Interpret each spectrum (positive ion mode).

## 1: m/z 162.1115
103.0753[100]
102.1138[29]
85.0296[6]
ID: Composition C7H16NO3+; not identified further. RT 2.1 min.
Annotated peaks: 85.0296 C4H5O2+ (loss of C3H11NO); 103.0753 C5H11O2+ (loss of C2H5NO)

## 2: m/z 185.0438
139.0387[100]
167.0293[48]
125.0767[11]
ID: Ion C8H9O5+, likely [M+H]+ of C8H8O5; structure open. RT 10.1 min.
Annotated peaks: 139.0387 C7H7O3+ (loss of CH2O2)

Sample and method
Organism or sample type: Homo sapiens
Mass spectrometer: LTQ Orbitrap Velos (Thermo Scientific)
Material: maternal plasma
Data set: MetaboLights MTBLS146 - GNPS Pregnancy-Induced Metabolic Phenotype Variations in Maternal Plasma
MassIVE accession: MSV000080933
